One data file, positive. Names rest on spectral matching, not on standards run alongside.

{"spectrum_id": "S1", "charge_state": "1+", "parent_mz": 139.0500, "ions": [[66.0342, 27, "C4H4N+ (C2H3NO2 lost)"], [68.0499, 10, "C4H6N+ (C2HNO2 lost)"], [78.0698, 4], [93.0450, 100, "C5H5N2+ (CH2O2 lost)"], [95.0607, 21, "C5H7N2+ (CO2 lost)"], [102.9745, 5], [121.0399, 77, "C6H5N2O+ (H2O lost)"], [139.0506, 61, "precursor"]]}
-> [M+H]+, C6H6N2O2, O=C(O)C=Cc1cnc[nH]1, Urocanic acid [level 2] Regioisomers cannot be ruled out by MS2. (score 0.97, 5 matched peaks). Retention 300 s. Energy setting: 53.

{"spectrum_id": "S2", "charge_state": "1+", "parent_mz": 204.1381, "ions": [[71.8800, 6], [91.0546, 100, "C7H7+ (C6H11NO lost)"], [129.0706, 10, "C10H9+ (C3H9NO lost)"], [145.1019, 22, "C11H13+ (C2H5NO lost)"], [173.0969, 12, "C12H13O+ (CH5N lost)"]]}
-> Ion formula C13H18NO+; adduct and structure open. Estimated probability 1.00. Retention 304 s. Energy setting: 53.

{"spectrum_id": "S3", "charge_state": "1+", "parent_mz": 229.1179, "ions": [[55.0548, 31, "C4H7+ (C6H10N2O4 lost)"], [60.0447, 13, "C2H6NO+ (C8H11NO3 lost)"], [67.0424, 12], [80.0497, 20, "C5H6N+ (C5H11NO4 lost)"], [82.0654, 100, "C5H8N+ (C5H9NO4 lost)"], [128.0698, 13], [146.8773, 12], [169.0992, 13]]}
-> Ion formula C10H17N2O4+; adduct and structure open. Estimated probability 1.00. Retention 304 s. Energy setting: 53.

{"spectrum_id": "S4", "charge_state": "1+", "parent_mz": 247.1285, "ions": [[55.0548, 38, "C4H7+ (C6H12N2O5 lost)"], [70.0651, 21, "C4H8N+ (C6H11NO5 lost)"], [80.0501, 17, "C5H6N+ (C5H13NO5 lost)"], [82.0654, 100, "C5H8N+ (C5H11NO5 lost)"], [128.0710, 18, "C6H10NO2+ (C4H9NO3 lost)"], [178.9996, 18]]}
-> Ion C10H19N2O5+, likely [M+H]+ of C10H18N2O5; structure open. Likely class: Carboxylic acids and derivatives. Estimated probability 0.75. Retention 307 s. Energy setting: 53.

{"spectrum_id": "S5", "charge_state": "1+", "parent_mz": 98.0600, "ions": [[57.0340, 4, "C3H5O+ (C2H3N lost)"], [70.0653, 8, "C4H8N+ (CO lost)"], [73.9401, 4], [93.8829, 4], [98.0604, 100, "precursor"]]}
-> Ion formula C5H8NO+; adduct and structure open. Estimated probability 0.94. Retention 307 s. Energy setting: 53.

{"spectrum_id": "S6", "charge_state": "1+", "parent_mz": 171.0761, "ions": [[56.0500, 29, "C3H6N+ (C4H5NO3 lost)"], [72.0448, 5, "C3H6NO+ (C4H5NO2 lost)"], [83.0606, 5, "C4H7N2+ (C3H4O3 lost)"], [84.0447, 100, "C4H6NO+ (C3H5NO2 lost)"], [104.1235, 3], [111.0556, 21, "C5H7N2O+ (C2H4O2 lost)"], [130.0502, 34, "C5H8NO3+ (C2H3N lost)"], [171.0766, 5, "precursor"]]}
-> Ion formula C7H11N2O3+; adduct and structure open. Estimated probability 1.00. Retention 310 s. Energy setting: 53.

{"spectrum_id": "S7", "charge_state": "1+", "parent_mz": 148.0423, "ions": [[58.9954, 100, "C2H3S+ (C3H7NO2 lost)"], [62.0285, 15], [85.0111, 38, "C4H5S+ (CH5NO2 lost)"], [91.9517, 21]]}
-> Ion formula C5H10NO2S+; adduct and structure open. Estimated probability 0.98. Retention 313 s. Energy setting: 53.

{"spectrum_id": "S8", "charge_state": "1+", "parent_mz": 132.1017, "ions": [[58.0655, 30, "C3H8N+ (C3H6O2 lost)"], [59.0735, 18], [86.0966, 100, "C5H12N+ (CH2O2 lost)"], [89.9427, 18], [100.1003, 16], [132.1024, 28, "precursor"]]}
-> Ion formula C6H14NO2+; adduct and structure open. Estimated probability 0.99. Retention 324 s. Energy setting: 53.
Candidates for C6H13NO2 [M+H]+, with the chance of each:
- tert-leucine, CC(C)(C)C(N)C(=O)O: 0.07
- 2-[ethyl(methyl)amino]propanoic acid, CCN(C)C(C)C(=O)O: 0.04
- not listed: 0.89

{"spectrum_id": "S9", "charge_state": "1+", "parent_mz": 232.1287, "ions": [[56.0500, 37, "C3H6N+ (C6H12N2O4 lost)"], [67.0545, 10, "C5H7+ (C4H11N3O4 lost)"], [82.0656, 15, "C5H8N+ (C4H10N2O4 lost)"], [84.0809, 100, "C5H10N+ (C4H8N2O4 lost)"], [85.0532, 11], [127.0869, 37, "C6H11N2O+ (C3H7NO3 lost)"], [128.0709, 13, "C6H10NO2+ (C3H8N2O2 lost)"], [173.0931, 21, "C7H13N2O3+ (C2H5NO lost)"], [215.1034, 21, "C9H15N2O4+ (NH3 lost)"]]}
-> Ion C9H18N3O4+, likely [M+H]+ of C9H17N3O4; structure open. Estimated probability 0.87. Retention 324 s. Energy setting: 53.
Candidates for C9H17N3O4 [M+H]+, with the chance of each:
- N-acetylhomocitrulline, CC(=O)NC(CCCCNC(N)=O)C(=O)O: 0.48
- not listed: 0.52

{"spectrum_id": "S10", "charge_state": "1+", "parent_mz": 113.0344, "ions": [[70.0290, 70, "C3H4NO+ (HNCO lost)"], [90.9554, 11], [91.9500, 17], [96.0081, 56, "C4H2NO2+ (NH3 lost)"], [113.0348, 100, "precursor"]]}
-> Ion C4H5N2O2+, likely [M+H]+ of C4H4N2O2; structure open. Estimated probability 0.99. Retention 324 s. Energy setting: 53.
Candidates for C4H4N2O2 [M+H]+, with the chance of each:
- Uracil, O=c1cc[nH]c(=O)[nH]1: 0.25
- 4-iminooxazin-3-one, N=c1cco[nH]c1=O: 0.09
- not listed: 0.66

{"spectrum_id": "S11", "charge_state": "1+", "parent_mz": 158.1173, "ions": [[58.0656, 100, "C3H8N+ (C5H8O2 lost)"], [59.0733, 17], [121.9094, 8], [158.1180, 32, "precursor"]]}
-> Ion formula C8H16NO2+; adduct and structure open. Estimated probability 0.99. Retention 324 s. Energy setting: 53.

{"spectrum_id": "S12", "charge_state": "1+", "parent_mz": 215.1022, "ions": [[56.0499, 66, "C3H6N+ (C6H9NO4 lost)"], [77.9141, 19], [84.0810, 100, "C5H10N+ (C4H5NO4 lost)"], [86.0607, 20, "C4H8NO+ (C5H7NO3 lost)"], [91.9511, 49], [127.0872, 34, "C6H11N2O+ (C3H4O3 lost)"], [128.0711, 29, "C6H10NO2+ (C3H5NO2 lost)"]]}
-> Ion formula C9H15N2O4+; adduct and structure open. Estimated probability 1.00. Retention 327 s. Energy setting: 53.

{"spectrum_id": "S13", "charge_state": "1+", "parent_mz": 512.4667, "ions": [[54.0408, 5], [57.0340, 5, "C3H5O+"], [60.0811, 14, "C3H10N+"], [84.0811, 8, "C5H10N+"], [85.0286, 100, "C4H5O2+"], [91.9512, 5], [180.1635, 5], [191.0989, 6], [245.8272, 6], [301.9547, 6], [378.6670, 7], [512.4685, 44, "precursor"]]}
-> Ion formula C31H62NO4+; adduct and structure open. Estimated probability 1.00. Retention 327 s. Energy setting: 53.

{"spectrum_id": "S14", "charge_state": "1+", "parent_mz": 242.0112, "ions": [[66.9442, 16], [89.0388, 53, "C7H5+ (C2H3NO5S lost)"], [91.9504, 33], [116.0497, 40, "C8H6N+ (CH2O5S lost)"], [144.0450, 83, "C9H6NO+ (H2O4S lost)"], [162.0553, 100, "C9H8NO2+ (SO3 lost)"]]}
-> Ion C9H8NO5S+, likely [M+H]+ of C9H7NO5S; structure open. Estimated probability 0.99. Retention 327 s. Energy setting: 53.
Candidates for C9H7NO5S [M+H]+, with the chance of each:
- 2,8-Quinolinediol 2-sulfate, O=S(=O)(O)Oc1ccc2cccc(O)c2n1: 0.07
- O=S(=O)(O)Oc1cc(O)c2ccccc2n1 (in silico): 0.04
- not listed: 0.89

{"spectrum_id": "S15", "charge_state": "1+", "parent_mz": 162.0547, "ions": [[50.0721, 5], [58.0655, 34], [58.9953, 30], [89.0387, 58, "C7H5+ (C2H3NO2 lost)"], [116.0500, 27, "C8H6N+ (CH2O2 lost)"], [135.9889, 8], [144.0448, 42, "C9H6NO+ (H2O lost)"], [162.0555, 100, "precursor"]]}
-> Ion C9H8NO2+, likely [M+H]+ of C9H7NO2; structure open. Estimated probability 0.98. Retention 331 s. Energy setting: 53.
Candidates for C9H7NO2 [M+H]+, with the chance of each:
- quinoline-2,6-diol, Oc1ccc2nc(O)ccc2c1: 0.17
- 2,8-Quinolinediol, O=c1ccc2cccc(O)c2[nH]1: 0.13
- 2,4-Quinolinediol, Oc1cc(O)c2ccccc2n1: 0.07
- 7-hydroxy-1H-quinolin-2-one, O=c1ccc2ccc(O)cc2[nH]1: 0.04
- 5-hydroxy-1H-quinolin-2-one, O=c1ccc2c(O)cccc2[nH]1: 0.04
- not listed: 0.55

{"spectrum_id": "S16", "charge_state": "1+", "parent_mz": 448.3410, "ions": [[57.0340, 12, "C3H5O+"], [60.0811, 23, "C3H10N+"], [67.0544, 28, "C5H7+"], [79.0544, 32, "C6H7+"], [81.0700, 20, "C6H9+"], [84.0814, 16, "C5H10N+"], [85.0287, 100, "C4H5O2+"], [91.0548, 15, "C7H7+"], [91.9503, 16], [105.9002, 11], [109.0993, 11], [144.1022, 13, "C7H14NO2+"], [334.8138, 12], [448.3427, 76, "precursor"]]}
-> Tentative: CAR 20:4 (C27H45NO4, [M+H]+). The chain is known only by its carbons and double bonds. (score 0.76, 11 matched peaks). Retention 333 s. Energy setting: 53.

{"spectrum_id": "S17", "charge_state": "1+", "parent_mz": 200.1641, "ions": [[58.0653, 66, "C3H8N+ (C8H14O2 lost)"], [84.0811, 92, "C5H10N+ (C6H12O2 lost)"], [120.9926, 74], [154.9201, 61], [200.1656, 100, "precursor"]]}
-> Ion formula C11H22NO2+; adduct and structure open. Estimated probability 0.91. Retention 334 s. Energy setting: 53.

{"spectrum_id": "S18", "charge_state": "1+", "parent_mz": 233.1127, "ions": [[56.0500, 21, "C3H6N+ (C6H11NO5 lost)"], [62.0604, 24, "C2H8NO+ (C7H9NO4 lost)"], [75.1014, 12], [84.0446, 100, "C4H6NO+ (C5H11NO4 lost)"], [85.0845, 19], [125.9743, 14], [128.0710, 53, "C6H10NO2+ (C3H7NO3 lost)"], [130.0501, 26, "C5H8NO3+ (C4H9NO2 lost)"]]}
-> Ion C9H17N2O5+, likely [M+H]+ of C9H16N2O5; structure open. Likely class: Carboxylic acids and derivatives. Estimated probability 0.97. Retention 337 s. Energy setting: 53.
Candidates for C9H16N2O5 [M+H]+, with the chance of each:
- 2-acetamido-5-(2-hydroxyethylamino)-5-oxopentanoic acid, CC(=O)NC(CCC(=O)NCCO)C(=O)O (in silico): 0.16
- not listed: 0.84

{"spectrum_id": "S19", "charge_state": "1+", "parent_mz": 163.0862, "ions": [[53.0390, 2], [65.0389, 7, "C5H5+ (C4H6N2O lost)"], [91.0545, 55, "C7H7+ (C2H4N2O lost)"], [91.9501, 5], [95.0493, 13, "C6H7O+ (C3H4N2 lost)"], [103.0545, 10, "C8H7+ (CH4N2O lost)"], [105.0339, 3], [116.0500, 10, "C8H6N+ (CH5NO lost)"], [117.0581, 15, "C8H7N+•"], [118.0654, 27, "C8H8N+ (CH3NO lost)"], [120.0811, 10, "C8H10N+ (HNCO lost)"], [146.0605, 100, "C9H8NO+ (NH3 lost)"], [163.0869, 18, "precursor"]]}
-> Ion formula C9H11N2O+; adduct and structure open. Estimated probability 1.00. Retention 340 s. Energy setting: 53.

{"spectrum_id": "S20", "charge_state": "1+", "parent_mz": 424.3411, "ions": [[55.0547, 16, "C4H7+"], [57.0339, 15, "C3H5O+"], [58.0656, 6, "C3H8N+"], [60.0811, 21, "C3H10N+"], [67.0545, 12, "C5H7+"], [69.0703, 4], [79.0545, 5, "C6H7+"], [81.0701, 10, "C6H9+"], [84.0811, 11, "C5H10N+"], [85.0286, 100, "C4H5O2+"], [95.0860, 4], [105.0697, 3], [351.1487, 4], [424.3433, 50, "precursor"]]}
-> Ion formula C25H46NO4+; adduct and structure open. Likely class: Fatty Acyls. Estimated probability 1.00. Retention 344 s. Energy setting: 53.

{"spectrum_id": "S21", "charge_state": "1+", "parent_mz": 242.0111, "ions": [[89.0389, 55, "C7H5+ (C2H3NO5S lost)"], [91.9515, 22], [104.8548, 13], [116.0498, 41, "C8H6N+ (CH2O5S lost)"], [144.0450, 91, "C9H6NO+ (H2O4S lost)"], [162.0555, 100, "C9H8NO2+ (SO3 lost)"], [178.2291, 14], [203.0330, 14]]}
-> Ion C9H8NO5S+, likely [M+H]+ of C9H7NO5S; structure open. Estimated probability 0.99. Retention 350 s. Energy setting: 53.
Candidates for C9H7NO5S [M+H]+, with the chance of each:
- 2,8-Quinolinediol 2-sulfate, O=S(=O)(O)Oc1ccc2cccc(O)c2n1: 0.07
- O=S(=O)(O)Oc1cc(O)c2ccccc2n1 (in silico): 0.04
- not listed: 0.89

{"spectrum_id": "S22", "charge_state": "1+", "parent_mz": 398.3254, "ions": [[55.0547, 9, "C4H7+"], [57.0340, 12, "C3H5O+"], [58.0656, 4, "C3H8N+"], [60.0812, 16, "C3H10N+"], [67.0545, 3], [69.0701, 4], [79.0546, 2], [81.0703, 2], [84.0804, 5, "C5H10N+"], [85.0287, 100, "C4H5O2+"], [91.9509, 3], [322.8281, 2], [333.7789, 2], [398.3271, 52, "precursor"]]}
-> Ion formula C23H44NO4+; adduct and structure open. Estimated probability 1.00. Retention 350 s. Energy setting: 53.

{"spectrum_id": "S23", "charge_state": "1+", "parent_mz": 400.3412, "ions": [[57.0339, 12, "C3H5O+"], [57.0704, 4, "C4H9+"], [58.0376, 2], [58.0657, 2], [60.0813, 12, "C3H10N+"], [84.0811, 3], [85.0287, 100, "C4H5O2+"], [86.0321, 17], [91.9500, 3], [204.2341, 2], [208.0404, 2], [305.0714, 2]]}
-> Ion formula C23H46NO4+; adduct and structure open. Estimated probability 1.00. Retention 350 s. Energy setting: 53.

{"spectrum_id": "S24", "charge_state": "1+", "parent_mz": 414.3568, "ions": [[57.0339, 10, "C3H5O+"], [57.0703, 4, "C4H9+"], [60.0813, 15, "C3H10N+"], [61.9109, 3], [84.0811, 4, "C5H10N+"], [85.0286, 100, "C4H5O2+"], [95.0870, 2], [342.1534, 3], [388.1000, 3], [388.1516, 3], [414.3583, 38, "precursor"]]}
-> Ion formula C24H48NO4+; adduct and structure open. Estimated probability 1.00. Retention 351 s. Energy setting: 53.

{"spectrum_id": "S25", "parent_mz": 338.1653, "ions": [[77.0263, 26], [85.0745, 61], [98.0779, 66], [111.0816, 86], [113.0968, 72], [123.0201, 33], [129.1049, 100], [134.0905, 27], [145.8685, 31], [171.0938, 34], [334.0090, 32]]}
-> No annotation. Retention 354 s. Energy setting: 53.

{"spectrum_id": "S26", "charge_state": "1+", "parent_mz": 219.0970, "ions": [[56.0500, 16, "C3H6N+ (C5H9NO5 lost)"], [84.0447, 100, "C4H6NO+ (C4H9NO4 lost)"], [91.0548, 6, "C7H7+ (CH8N2O5 lost)"], [130.0501, 27, "C5H8NO3+ (C3H7NO2 lost)"], [158.0582, 5], [184.0615, 8, "C8H10NO4+ (H2O + NH3 lost)"], [203.1431, 7]]}
-> Ion C8H15N2O5+, likely [M+H]+ of C8H14N2O5; structure open. Estimated probability 0.99. Retention 357 s. Energy setting: 53.
Candidates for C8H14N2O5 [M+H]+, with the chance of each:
- Alanine glutamate, CC(N)C(=O)NC(CCC(=O)O)C(=O)O: 0.30
- CC(NC(=O)CCC(N)C(=O)O)C(=O)O: 0.13
- N-lactoylglutamine, CC(O)C(=O)NC(CCC(N)=O)C(=O)O: 0.06
- not listed: 0.51

{"spectrum_id": "S27", "charge_state": "1+", "parent_mz": 396.3096, "ions": [[55.0547, 12, "C4H7+"], [57.0340, 5, "C3H5O+"], [60.0812, 15, "C3H10N+"], [67.0544, 11, "C5H7+"], [79.0543, 5, "C6H7+"], [81.0703, 8, "C6H9+"], [84.0810, 6, "C5H10N+"], [85.0287, 100, "C4H5O2+"], [91.9483, 9], [149.0126, 4], [387.8976, 5], [396.3124, 41, "precursor"]]}
-> Ion formula C23H42NO4+; adduct and structure open. Estimated probability 1.00. Retention 357 s. Energy setting: 53.

{"spectrum_id": "S28", "charge_state": "1+", "parent_mz": 328.1380, "ions": [[69.0339, 17, "C4H5O+"], [79.0545, 45, "C6H7+"], [91.0546, 61, "C7H7+"], [93.0702, 15, "C7H9+"], [95.0496, 20, "C6H7O+"], [103.0546, 100, "C8H7+"], [105.0701, 71, "C8H9+"], [117.0578, 15, "C8H7N+•"], [120.0809, 91, "C8H10N+"], [144.0811, 23, "C10H10N+ (C5H12O7 lost)"], [162.0924, 29, "C10H12NO+ (C5H10O6 lost)"], [166.0871, 25, "C9H12NO2+ (C6H10O5 lost)"], [292.1184, 18, "C15H18NO5+ (2 H2O lost)"], [328.1381, 20, "precursor"]]}
-> Ion C15H22NO7+, likely [M+H]+ of C15H21NO7; structure open. Estimated probability 0.98. Retention 360 s. Energy setting: 53.
Candidates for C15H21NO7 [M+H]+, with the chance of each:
- O=CC(NC(Cc1ccccc1)C(=O)O)C(O)C(O)C(O)CO: 0.13
- O=C(O)C(Cc1ccccc1)NC1OC(CO)C(O)C(O)C1O (in silico): 0.05
- not listed: 0.82

{"spectrum_id": "S29", "charge_state": "1+", "parent_mz": 370.2942, "ions": [[57.0340, 10, "C3H5O+"], [57.0703, 4], [60.0812, 11, "C3H10N+"], [67.0546, 3], [84.0811, 4], [85.0287, 100, "C4H5O2+"]]}
-> Ion formula C21H40NO4+; adduct and structure open. Estimated probability 1.00. Retention 360 s. Energy setting: 53.

{"spectrum_id": "S30", "charge_state": "1+", "parent_mz": 271.0917, "ions": [[55.0183, 8, "C3H3O+"], [56.0501, 5, "C3H6N+"], [57.0340, 10, "C3H5O+"], [69.0338, 7, "C4H5O+"], [71.0131, 8, "C3H3O2+"], [78.0340, 19, "C5H4N+ (C6H11NO6 lost)"], [85.8987, 5], [91.9502, 10], [94.0289, 13, "C5H4NO+ (C6H11NO5 lost)"], [122.0237, 9, "C6H4NO2+ (C5H11NO4 lost)"], [139.0506, 43, "C6H7N2O2+ (C5H8O4 lost)"], [140.0347, 100, "C6H6NO3+ (C5H9NO3 lost)"], [271.0938, 11, "precursor"]]}
-> Ion C11H15N2O6+, likely [M+H]+ of C11H14N2O6; structure open. Estimated probability 0.81. Retention 360 s. Energy setting: 53.
Candidates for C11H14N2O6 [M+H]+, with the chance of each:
- 1 Beta-ribofuranosylpyridin-4-one 3-carboxamide, NC(=O)c1cn(C2OC(CO)C(O)C2O)ccc1=O: 0.13
- NC(=O)c1cccn(C2OC(CO)C(O)C2O)c1=O: 0.06
- not listed: 0.81

{"spectrum_id": "S31", "charge_state": "1+", "parent_mz": 386.3255, "ions": [[57.0340, 7, "C3H5O+"], [57.0704, 4], [60.0811, 11, "C3H10N+"], [73.8817, 3], [76.8896, 3], [84.0808, 4, "C5H10N+"], [85.0287, 100, "C4H5O2+"], [85.9926, 3], [91.9503, 4], [95.0864, 4], [140.8836, 3], [173.8257, 3], [386.3277, 43, "precursor"]]}
-> Ion formula C22H44NO4+; adduct and structure open. Likely class: Fatty Acyls. Estimated probability 1.00. Retention 360 s. Energy setting: 53.

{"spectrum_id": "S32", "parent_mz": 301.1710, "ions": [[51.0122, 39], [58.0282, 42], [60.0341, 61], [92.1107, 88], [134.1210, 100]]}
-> Not annotated. Retention 361 s. Energy setting: 53.

{"spectrum_id": "S33", "charge_state": "1+", "parent_mz": 372.3097, "ions": [[57.0341, 9, "C3H5O+"], [57.0704, 4, "C4H9+"], [60.0812, 11, "C3H10N+"], [85.0286, 100, "C4H5O2+"], [86.0321, 19], [91.9500, 4], [333.7321, 2], [349.1474, 2]]}
-> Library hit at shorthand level: CAR 14:0 | C21H41NO4 | [M+H]+. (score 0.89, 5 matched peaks). Retention 364 s. Energy setting: 53.

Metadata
Source: Rattus norvegicus
Instrument: Thermo Q Exactive Orbitrap
Material: serum
Treatment: vehicle (saline)
Time: 3 weeks treatment
Health: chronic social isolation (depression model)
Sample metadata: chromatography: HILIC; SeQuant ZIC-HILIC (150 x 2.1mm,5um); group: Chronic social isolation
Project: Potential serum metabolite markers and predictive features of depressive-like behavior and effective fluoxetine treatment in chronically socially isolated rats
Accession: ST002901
